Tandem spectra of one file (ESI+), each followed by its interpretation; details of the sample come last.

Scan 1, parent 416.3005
++++, over 50% | 84.045 [C4H6NO+], 130.050 [C5H8NO3+], 148.061 [C5H10NO4+]
+++, 15 to 50% | 102.055 [C4H8NO2+], 218.108
++, 4 to 15% | 57.071 [C4H9+], 69.071 [C5H9+], 74.097 [C4H12N+], 81.070 [C6H9+], 83.086 [C6H11+], 95.086 [C7H11+], 97.102 [C7H13+], 121.101 [C9H13+], 303.342
What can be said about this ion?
Ion C22H42NO6+, likely [M+H]+ of C22H41NO6; structure open. Class: Carboxylic acids and derivatives. Elutes at 5.8 min.
Candidates for C22H41NO6 [M+H]+, with the chance of each: CCCCCCCCCCCCCCC(O)CC(=O)NC(CCC(=O)O)C(=O)O (in silico) (19%) | other (81%)

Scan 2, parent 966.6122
++++, over 50% | 86.097 [C5H12N+]
+++, 15 to 50% | 84.045 [C4H6NO+], 199.180 [C11H23N2O+], 201.123 [C9H17N2O3+], 227.175 [C12H23N2O2+], 282.170 [C15H24NO4+], 300.181 [C15H26NO5+]
++, 4 to 15% | 72.081, 102.055 [C4H8NO2+], 130.050 [C5H8NO3+], 153.127 [C10H17O+], 154.159 [C10H20N+], 183.112 [C9H15N2O2+], 185.164, 229.118, 245.186 [C12H25N2O3+], 254.173 [C10H20N7O+], 272.184 [C10H22N7O2+], 328.187 [C15H26N3O5+], 342.201, 395.257 [C22H31N6O+], 413.265, 441.270 [C20H41O10+], 526.350, 685.442
What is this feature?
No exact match. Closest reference: Surfactin B, CC(C)CCCCCCCCC1CC(=O)NC(CCC(=O)O)C(=O)NC(CC(C)C)C(=O)NC(CC(C)C)C(=O)NC(C(C)C)C(=O)NC(CC(=O)O)C(=O)NC(CC(C)C)C(=O)NC(CC(C)C)C(=O)O1 ([M+H]+ 1022.6748), shifted by -56.0626 (-C4H8). That gives C48H83N7O13 ([M+H]+). Probably C4H8 fewer (shorter chain); the site is not known. The formula is firmer than the structure. Elutes at 5.9 min.

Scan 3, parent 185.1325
++++, over 50% | 185.133 [C14H17+ precursor]
+++, 15 to 50% | 143.086 [C11H11+ (loss of C3H6)], 157.101 [C12H13+ (loss of C2H4)]
++, 4 to 15% | 116.972, 117.980, 129.070 [C10H9+ (loss of C4H8)], 170.108 [C13H14+•]
+, up to 4% | 72.012, 91.055 [C7H7+ (loss of C7H10)], 114.957, 118.843, 129.060, 142.078 [C11H10+•], 156.094 [C12H12+•], 170.074
Annotation?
The ion is C14H17+. Elutes at 5.7 min.

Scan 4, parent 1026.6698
++++, over 50% | 86.097 [C5H12N+], 342.228 [C18H32NO5+]
+++, 15 to 50% | 84.045 [C4H6NO+], 102.055 [C4H8NO2+], 199.180 [C11H23N2O+], 212.201 [C13H26NO+], 227.175 [C12H23N2O2+], 314.232 [C17H32NO4+], 455.311 [C24H43N2O6+]
++, 4 to 15% | 72.081, 185.165 [C10H21N2O+], 195.174 [C13H23O+], 201.123 [C9H17N2O3+], 229.118 [C10H17N2O4+], 245.186 [C12H25N2O3+], 324.217 [C18H30NO4+], 328.186, 441.270, 568.395, 685.451
Which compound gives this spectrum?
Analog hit: Surfactin A | CC(C)CCCCCCCC1CC(=O)NC(CCC(=O)O)C(=O)NC(CC(C)C)C(=O)NC(CC(C)C)C(=O)NC(C(C)C)C(=O)NC(CC(=O)O)C(=O)NC(CC(C)C)C(=O)NC(CC(C)C)C(=O)O1 | [M+H]+ | delta +18.0106 | +H2O. That gives C51H92N7O14+. Most simply water added: a hydrated form, or a less dehydrated ion of the same compound, position undetermined. The scaffold is a hypothesis. Elutes at 5.9 min.

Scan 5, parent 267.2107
++++, over 50% | 267.210 [C20H27+ precursor]
+++, 15 to 50% | 81.070 [C6H9+], 95.086 [C7H11+], 109.101 [C8H13+], 145.101 [C11H13+], 159.117 [C12H15+], 171.117 [C13H15+ (loss of C7H12)], 183.117 [C14H15+ (loss of C6H12)], 185.132 [C14H17+ (loss of C6H10)], 197.133 [C15H17+ (loss of C5H10)], 211.147
++, 4 to 15% | 55.055 [C4H7+], 58.027, 66.096, 83.086 [C6H11+], 93.070 [C7H9+], 97.101 [C7H13+], 98.984, 119.085 [C9H11+], 143.086 [C11H11+], 169.100, 173.132 [C13H17+ (loss of C7H10)], 188.925, 232.954
What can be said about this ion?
The ion is C20H27+. Elutes at 5.8 min.

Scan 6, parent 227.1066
++++, over 50% | 171.081 [C12H11O+ (loss of C3H4O)], 199.112 [C14H15O+ (loss of CO)], 227.107 [C15H15O2+ precursor]
+++, 15 to 50% | 55.019 [C3H3O+], 69.034 [C4H5O+], 143.086 [C11H11+ (loss of C4H4O2)], 158.073 [C11H10O+•], 171.117 [C13H15+ (loss of C2O2)], 181.101 [C14H13+ (loss of CH2O2)], 209.096 [C15H13O+ (loss of H2O)]
++, 4 to 15% | 91.055 [C7H7+], 129.070 [C10H9+ (loss of C5H6O2)], 155.086 [C12H11+ (loss of C3H4O2)], 157.065 [C11H9O+ (loss of C4H6O)], 157.101 [C12H13+ (loss of C3H2O2)], 166.077, 167.086 [C13H11+ (loss of C2H4O2)], 183.080 [C13H11O+ (loss of C2H4O)], 185.096 [C13H13O+ (loss of C2H2O)], 185.132
What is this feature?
The ion is C15H15O2+. Elutes at 5.7 min.

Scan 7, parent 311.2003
++++, over 50% | 251.180 [C19H23+ (loss of C2H4O2)], 311.200 [C21H27O2+ precursor]
+++, 15 to 50% | 79.055 [C6H7+], 81.070 [C6H9+], 93.070 [C7H9+], 95.086 [C7H11+], 105.070 [C8H9+], 107.086 [C8H11+], 119.086 [C9H11+], 121.101 [C9H13+], 131.085 [C10H11+], 133.101 [C10H13+], 143.086 [C11H11+], 145.101 [C11H13+], 157.101 [C12H13+], 159.116 [C12H15+], 169.101 [C13H13+], 171.116, 173.132 [C13H17+], 183.117 [C14H15+], 195.117 [C15H15+], 197.133 [C15H17+], 209.132, 303.338
++, 4 to 15% | 67.055 [C5H7+], 91.055 [C7H7+], 117.070 [C9H9+], 135.116 [C10H15+], 155.085 [C12H11+], 163.075 [C10H11O2+], 181.100, 185.132, 223.147, 249.164 [C19H21+ (loss of C2H6O2)], 265.195 [C20H25+ (loss of CH2O2)], 293.188
Identity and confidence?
The ion is C21H27O2+. Elutes at 5.8 min.
Candidates for C21H30O4 [M+H-2H2O]+, with the chance of each: CC1OC(=O)C23CCC4C(CC=C5CC(O)CCC54C)C2(O)CCC13 (6%) | CC12CCC(O)CC1=CCC1C2CCC2(C)C3C4COC12OC3CO4 (5%) | CC12CCC(O)CC1=CCC1C2CCC2(C)C1CC1OC12C(=O)CO (5%) | other (84%)

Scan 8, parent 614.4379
++++, over 50% | 86.097 [C5H12N+]
+++, 15 to 50% | 84.045 [C4H6NO+], 102.055 [C4H8NO2+], 218.811, 245.186 [C12H25N2O3+]
++, 4 to 15% | 240.232 [C15H30NO+], 342.264 [C19H36NO4+], 370.257 [C15H36N3O7+]
Identity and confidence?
Ion C32H60N3O8+, likely [M+H]+ of C32H59N3O8; structure open. Elutes at 5.8 min.

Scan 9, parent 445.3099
++++, over 50% | 93.070 [C7H9+], 95.086 [C7H11+], 105.070 [C8H9+], 107.086 [C8H11+], 145.101 [C11H13+], 445.310 [C31H41O2+ precursor]
+++, 15 to 50% | 67.055 [C5H7+], 79.055 [C6H7+], 81.070 [C6H9+], 91.055 [C7H7+], 109.101 [C8H13+], 119.086 [C9H11+], 121.101 [C9H13+], 131.086 [C10H11+], 133.101 [C10H13+], 135.117 [C10H15+], 139.075 [C8H11O2+], 143.086 [C11H11+], 147.117 [C11H15+], 151.075 [C9H11O2+], 157.101 [C12H13+], 159.117 [C12H15+], 169.101 [C13H13+], 171.117 [C13H15+], 173.133 [C13H17+], 183.117 [C14H15+], 185.133 [C14H17+], 187.148 [C14H19+], 195.117 [C15H15+], 197.133 [C15H17+], 199.148 [C15H19+], 209.132 [C16H17+], 211.148 [C16H19+], 223.148 [C17H19+], 235.148 [C18H19+], 237.164 [C18H21+]
Best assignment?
Ion formula probably C31H41O2+. Elutes at 5.7 min.

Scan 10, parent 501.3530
++++, over 50% | 84.045 [C4H6NO+], 102.055 [C4H8NO2+]
+++, 15 to 50% | 240.233 [C15H30NO+]
++, 4 to 15% | 83.086 [C6H11+], 86.097 [C5H12N+], 223.205, 258.242, 277.226
Annotation?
Ion C26H49N2O7+, likely [M+H]+ of C26H48N2O7; structure open. Class: Carboxylic acids and derivatives. Elutes at 5.7 min.

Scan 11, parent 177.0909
++++, over 50% | 117.070 [C9H9+ (loss of C2H4O2)], 131.086 [C10H11+ (loss of CH2O2)]
+++, 15 to 50% | 91.055 [C7H7+ (loss of C4H6O2)], 177.091 [C11H13O2+ precursor]
++, 4 to 15% | 59.050 [C3H7O+], 89.024, 107.085 [C8H11+ (loss of C3H2O2)], 121.102 [C9H13+ (loss of C2O2)], 129.070 [C10H9+ (loss of CH4O2)], 135.080 [C9H11O+ (loss of C2H2O)], 149.024, 149.096 [C10H13O+ (loss of CO)], 159.080 [C11H11O+ (loss of H2O)], 159.117
Which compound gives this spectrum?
The ion is C11H13O2+. Elutes at 5.7 min.

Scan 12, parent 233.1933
++++, over 50% | 57.071 [C4H9+], 71.086 [C5H11+]
+++, 15 to 50% | 65.006 [CH5OS+], 85.102 [C6H13+], 233.193 [C13H29OS+ precursor]
Which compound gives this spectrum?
Ion C13H29OS+, likely [M+H]+ of C13H28OS; structure open. Elutes at 5.7 min.
Candidates for C13H28OS [M+H]+, with the chance of each: 1-methylsulfinyldodecane, CCCCCCCCCCCCS(C)=O (47%) | other (53%)

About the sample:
Listed for the study as a whole: Botrytis cinerea, Bacillus subtilis
Instrument: Q Exactive HF
This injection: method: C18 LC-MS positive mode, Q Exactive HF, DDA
Dataset: Botrytis-Bacillus - Interaction
Keywords: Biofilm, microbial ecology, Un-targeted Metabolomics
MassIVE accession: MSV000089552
